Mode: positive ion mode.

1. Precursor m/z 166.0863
121.065(100%) [C8H9O+] 137.060(84%) [C8H9O2+] 149.060(29%) [C9H9O2+] 91.054(26%) [C7H7+] 103.054(21%) [C8H7+] 123.044(20%) [C7H7O2+] 131.049(16%) [C9H7O+] 166.086(16%) [precursor] 95.049(12%) [C6H7O+] 120.081(10%) [C8H10N+] 119.049(9%) [C8H7O+] 93.070(9%) [C7H9+] 148.076(4%) 67.054(2%)
Result: Ion formula C9H12NO2+; adduct and structure open. Eluted at 56 s.

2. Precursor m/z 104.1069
60.081(100%) [C3H10N+] 104.107(42%) [precursor] 58.065(20%) [C3H8N+] 59.073(5%) 69.033(3%)
Result: Ion formula C5H14NO+; adduct and structure open. Class: Organonitrogen compounds. May be an in-source fragment. Eluted at 47 s.

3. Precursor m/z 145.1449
72.081(100%) [C4H10N+] 74.072(18%) 57.045(17%) [C2H5N2+]
Result: Likely formula C6H16N4 ([M+H]+, ion C6H17N4+). Eluted at 43 s.
Ranked candidates for C6H16N4 [M+H]+: N6-Methylagmatine, CNC(=N)NCCCCN, p=0.11 | 1-(4-aminobutyl)-1-methylguanidine, CN(CCCCN)C(=N)N (in silico), p=0.04 | not listed, p=0.85

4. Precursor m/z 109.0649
79.054(100%) [C6H7+] 94.041(91%) [C6H6O+•] 53.038(76%) [C4H5+] 91.054(64%) [C7H7+] 65.038(61%) [C5H5+] 81.070(56%) [C6H9+] 109.065(27%) [precursor] 55.018(26%) [C3H3O+] 107.049(19%) 81.033(17%) [C5H5O+] 95.049(15%) [C6H7O+] 67.054(12%) [C5H7+] 66.046(12%) 55.054(6%) [C4H7+] 77.038(4%) 70.941(3%) 51.023(3%) 69.033(2%)
Result: Likely formula C7H8O ([M+H]+, ion C7H9O+). Eluted at 60 s.
Ranked candidates for C7H8O [M+H]+: 4-methylcyclohexa-2,5-dien-1-one, CC1C=CC(=O)C=C1, p=0.08 | Cc1cccc(O)c1, p=0.06 | O-Cresol, Cc1ccccc1O, p=0.05 | not listed, p=0.81

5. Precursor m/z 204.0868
84.044(100%) [C4H6NO+] 55.934(79%) 68.049(59%) [C4H6N+] 97.028(49%) [C5H5O2+] 96.044(48%) [C5H6NO+] 70.065(38%) [C4H8N+] 56.935(32%) 138.055(32%) [C7H8NO2+] 114.055(31%) [C5H8NO2+] 112.076(29%) [C6H10NO+] 126.055(28%) [C6H8NO2+] 107.950(27%) 72.937(24%) 85.028(23%) [C4H5O2+] 144.066(23%) [C6H10NO3+] 89.940(21%) 98.060(20%) [C5H8NO+] 71.929(16%) 69.033(16%) [C4H5O+] 90.948(15%) 56.049(14%) [C3H6N+] 108.951(14%) 158.081(14%) [C7H12NO3+] 61.028(13%) [C2H5O2+] 124.076(13%) [C7H10NO+] 131.968(12%) 60.044(12%) [C2H6NO+] 103.039(11%) [C4H7O3+]
Result: Ion formula C8H14NO5+; adduct and structure open. Eluted at 49 s.

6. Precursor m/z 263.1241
98.061(100%) [C5H8NO+] 84.045(66%) [C4H6NO+] 71.049(29%) [C4H7O+] 116.071(29%) [C5H10NO2+] 70.065(16%) [C4H8N+] 56.050(14%) [C3H6N+] 134.082(13%) 130.051(11%) [C5H8NO3+] 55.018(10%) [C3H3O+] 99.045(10%) [C5H7O2+] 182.083(7%) 122.061(6%) [C7H8NO+] 55.054(5%) [C4H7+] 83.061(3%) 136.077(3%) 168.067(3%) 85.029(3%) 117.055(2%)
Result: Likely formula C10H18N2O6 ([M+H]+, ion C10H19N2O6+). Class: Carboxylic acids and derivatives. Eluted at 53 s.
Ranked candidates for C10H18N2O6 [M+H]+: NC(CCC(=O)NC(CO)CCC(=O)O)C(=O)O (in silico), p=0.06 | NC(CCC(=O)NCC(O)CCC(=O)O)C(=O)O (in silico), p=0.06 | not listed, p=0.88

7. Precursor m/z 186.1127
60.081(100%) [C3H10N+] 57.033(44%) [C3H5O+] 84.044(40%) [C4H6NO+] 67.054(34%) [C5H7+] 96.081(29%) [C6H10N+] 144.138(23%) 56.049(14%) [C3H6N+] 55.054(12%) [C4H7+] 57.070(10%) [C4H9+] 68.049(9%) [C4H6N+] 56.965(9%) 124.075(8%) [C7H10NO+] 83.049(8%) [C5H7O+] 58.065(8%) [C3H8N+] 85.028(8%) [C4H5O2+] 82.065(6%) [C5H8N+] 128.070(6%) [C6H10NO2+] 74.937(5%) 55.934(4%) 170.108(4%) 100.076(4%) [C5H10NO+] 55.018(4%) 70.065(4%) 136.076(3%) 138.082(3%) 92.948(3%) 142.086(3%) 72.044(2%)
Result: Ion formula C9H16NO3+; adduct and structure open. Eluted at 51 s.

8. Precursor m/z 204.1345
71.049(100%) [C4H7O+] 71.060(70%) [C3H7N2+] 158.129(46%) [C7H16N3O+] 84.044(33%) [C4H6NO+] 57.045(24%) [C2H5N2+] 70.065(17%) [C4H8N+] 85.028(12%) [C4H5O2+] 88.087(12%) [C3H10N3+] 68.049(9%) [C4H6N+] 204.137(8%) 72.937(8%) 99.044(8%) [C5H7O2+] 88.075(7%) [C4H10NO+] 117.055(7%) [C5H9O3+] 134.081(7%) [C5H12NO3+] 84.081(6%) [C5H10N+] 55.934(6%) 96.044(5%) [C5H6NO+] 90.948(5%) 126.055(5%) [C6H8NO2+] 57.033(4%) [C3H5O+] 61.028(4%) [C2H5O2+] 97.028(4%) [C5H5O2+] 114.055(4%) [C5H8NO2+] 98.060(4%) [C5H8NO+] 113.964(4%) 137.060(4%) 91.054(3%)
Result: Likely formula C8H17N3O3 ([M+H]+, ion C8H18N3O3+). Class: Hydroxy acids and derivatives. Eluted at 60 s.
Ranked candidates for C8H17N3O3 [M+H]+: CN=C(NC)NCCCC(O)C(=O)O (in silico), p=0.19 | not listed, p=0.81

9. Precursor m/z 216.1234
82.065(100%) [C5H8N+] 152.071(92%) [C8H10NO2+] 124.076(92%) [C7H10NO+] 84.044(56%) [C4H6NO+] 110.060(56%) [C6H8NO+] 96.044(38%) [C5H6NO+] 124.039(31%) 68.049(31%) [C4H6N+] 55.934(22%) 106.065(22%) [C7H8N+] 128.107(22%) [C7H14NO+] 142.050(20%) [C6H8NO3+] 123.044(17%) [C7H7O2+] 112.076(13%) [C6H10NO+] 109.052(13%) [C6H7NO+•] 80.049(10%) [C5H6N+] 96.080(10%) [C6H10N+] 130.050(8%) [C5H8NO3+] 84.081(8%) [C5H10N+] 56.049(8%) [C3H6N+] 108.044(7%) [C6H6NO+] 198.112(6%) [C10H16NO3+] 126.054(6%) [C6H8NO2+] 70.065(5%) [C4H8N+] 134.060(5%) [C8H8NO+] 55.054(4%) [C4H7+] 79.054(4%) [C6H7+] 114.055(4%)
Result: Ion formula C10H18NO4+; adduct and structure open. Eluted at 54 s.

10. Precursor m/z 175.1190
70.065(100%) [C4H8N+] 84.081(34%) 60.055(20%) 116.070(4%) [C5H10NO2+ (*CCCC(N)C(=O)O)] 72.081(3%) [C4H10N+] 130.097(2%) [C5H12N3O+] 71.049(2%) [C4H7O+]
Result: Putatively Arginine (C6H14N4O2, [M+H]+): N=C(N)NCCCC(N)C(=O)O. Belongs to Organic acids and derivatives > Carboxylic acids and derivatives. Eluted at 45 s.

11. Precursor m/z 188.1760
72.081(100%) [C4H10N+] 100.075(45%) [C5H10NO+] 58.065(26%) [C3H8N+] 114.091(24%) [C6H12NO+] 84.081(15%) [C5H10N+] 112.112(13%) [C7H14N+] 55.934(5%) 171.149(4%) [C9H19N2O+] 72.937(3%) 90.947(3%) 72.044(2%) [C3H6NO+]
Result: Level 3: C9H21N3O | [M+H]+ | N1-Acetylspermidine or isomer | CC(=O)NCCCNCCCCN. (Organic acids and derivatives > Carboximidic acids and derivatives). Eluted at 43 s.

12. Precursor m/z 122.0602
94.065(100%) [C6H8N+] 122.060(30%) [precursor] 67.054(26%) [C5H7+] 95.049(16%) [C6H7O+] 62.929(15%) 68.013(9%) [C3H2NO+] 78.997(8%) 93.057(6%) 79.042(5%) 53.039(5%) [C4H5+] 80.049(5%) [C5H6N+] 96.053(5%) 65.039(4%) [C5H5+] 55.018(4%) 97.008(3%) 92.058(3%) 96.045(3%) 80.930(3%)
Result: Ion formula C7H8NO+; adduct and structure open. Eluted at 56 s.

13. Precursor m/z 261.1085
114.055(100%) [C5H8NO2+] 86.060(83%) [C4H8NO+] 84.044(81%) [C4H6NO+] 152.071(16%) [C8H10NO2+] 132.066(14%) [C5H10NO3+] 198.076(11%) [C9H12NO4+] 68.049(9%) [C4H6N+] 130.050(9%) [C5H8NO3+] 180.066(6%) [C9H10NO3+] 55.018(5%) 72.044(4%) 96.044(3%) 115.039(3%) [C5H7O3+] 56.049(3%) [C3H6N+] 124.076(3%) 85.028(2%) [C4H5O2+]
Result: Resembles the [M+H]+ spectrum of .gamma.-Glutamyl-L-glutamic Acid (NC(CCC(=O)NC(CCC(=O)O)C(=O)O)C(=O)O, m/z 277.1030); the precursor differs by -O. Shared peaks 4, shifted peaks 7. Formula C10H16N2O6, [M+H]+. Reads as one oxygen fewer (a deoxy form). The formula is firmer than the structure. Eluted at 56 s.

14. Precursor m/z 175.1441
70.065(100%) [C4H8N+] 84.081(30%) [C5H10N+] 60.055(19%) 72.080(3%) 116.071(3%) 130.097(2%)
Result: Ion formula C8H19N2O2+; adduct and structure open. Eluted at 45 s.

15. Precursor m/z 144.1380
84.081(100%) [C5H10N+] 58.065(99%) [C3H8N+] 67.054(41%) [C5H7+] 60.081(32%) [C3H10N+] 85.065(26%) [C5H9O+] 57.070(24%) [C4H9+] 102.055(7%) 55.054(6%) [C4H7+] 72.080(6%) [C4H10N+] 98.096(5%) [C6H12N+] 57.033(4%) [C3H5O+] 70.065(4%) [C4H8N+] 71.049(3%) 56.049(3%)
Result: Ion formula C8H18NO+; adduct and structure open. Eluted at 52 s.

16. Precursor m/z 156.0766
110.071(100%) [C5H8N3+ histidine immonium] 83.060(46%) [C4H7N2+ (*Cc1cnc[nH]1)] 93.044(25%) [C5H5N2+] 95.060(14%) [C5H7N2+] 82.052(10%) 72.937(5%) 96.883(4%)
Result: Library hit: histidine; C6H9N3O2; [M+H]+; NC(Cc1cnc[nH]1)C(=O)O. Eluted at 45 s.

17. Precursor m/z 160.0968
70.065(100%) [C4H8N+] 114.091(11%) [C6H12NO+] 55.934(11%) 72.937(10%) 56.049(7%) [C3H6N+] 56.935(6%) 96.081(5%) [C6H10N+] 55.054(4%) [C4H7+] 90.947(4%) 86.060(4%) 68.049(3%) 114.055(3%) 113.964(3%) 56.942(2%) 100.076(2%) 79.054(2%)
Result: Likely formula C7H13NO3 ([M+H]+, ion C7H14NO3+). Eluted at 51 s.

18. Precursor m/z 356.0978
123.044(100%) [C7H7O2+] 194.081(15%) [C10H12NO3+] 95.049(14%) [C6H7O+] 137.060(9%) [C8H9O2+] 152.070(8%) [C8H10NO2+] 151.087(6%) 70.065(3%) 179.058(2%)
Result: Best ion formula, uncertain: C15H18NO9+. Eluted at 59 s.

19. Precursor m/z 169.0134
123.008(100%) 95.013(80%) [C5H3O2+] 97.028(10%) [C5H5O2+] 51.023(8%) [C4H3+] 68.997(7%) [C3HO2+] 79.018(6%) [C5H3O+] 69.033(6%) [C4H5O+] 55.018(3%) 141.018(3%) 53.002(2%)
Result: Ion formula C7H5O5+; adduct and structure open. Eluted at 57 s.

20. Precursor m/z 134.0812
55.018(100%) [C3H3O+] 71.049(69%) [C4H7O+] 70.065(48%) [C4H8N+] 56.049(31%) [C3H6N+] 98.060(29%) [C5H8NO+] 55.054(26%) [C4H7+] 74.023(10%) [C2H4NO2+] 57.033(7%) [C3H5O+] 88.039(3%) 116.071(2%)
Result: Ion formula C5H12NO3+; adduct and structure open. Class: Carboxylic acids and derivatives. Eluted at 48 s.

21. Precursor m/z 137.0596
91.054(100%) [C7H7+] 93.061(58%) 92.057(24%) 65.038(19%) [C5H5+] 93.045(13%) 121.040(13%) 66.042(7%) 121.055(7%) 122.068(6%) 104.057(4%) 67.045(4%) 119.049(3%) 94.073(3%) 96.052(2%)
Result: Likely formula C8H8O2 ([M+H]+, ion C8H9O2+). Eluted at 60 s.
Ranked candidates for C8H8O2 [M+H]+: Phenylacetic acid, O=C(O)Cc1ccccc1, p=0.11 | Benzyl formate, O=COCc1ccccc1, p=0.04 | o-Toluic acid, Cc1ccccc1C(=O)O, p=0.03 | not listed, p=0.82

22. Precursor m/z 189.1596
84.081(100%) [C5H10N+] 70.065(18%) 60.081(15%) [C3H10N+ protonated trimethylamine] 130.086(5%) [C6H12NO2+] 67.054(5%) [C5H7+] 74.071(3%) 57.045(2%)
Result: Neutral formula C9H20N2O2 ([M+H]+); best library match Nepsilon,nepsilon,nepsilon-trimethyllysine, SMILES C[N+](C)(C)CCCCC(N)C(=O)[O-]. Eluted at 46 s.

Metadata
Sample origin: Piper
Acquired on: Orbitrap ID-X
Preparation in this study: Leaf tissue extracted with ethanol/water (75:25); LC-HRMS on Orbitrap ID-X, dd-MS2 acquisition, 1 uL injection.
Extract: ethanol/water 75:25
Method: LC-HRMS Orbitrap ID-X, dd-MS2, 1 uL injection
Material: leaf
Data set: Piper Plants LC-HRMS Screening
MassIVE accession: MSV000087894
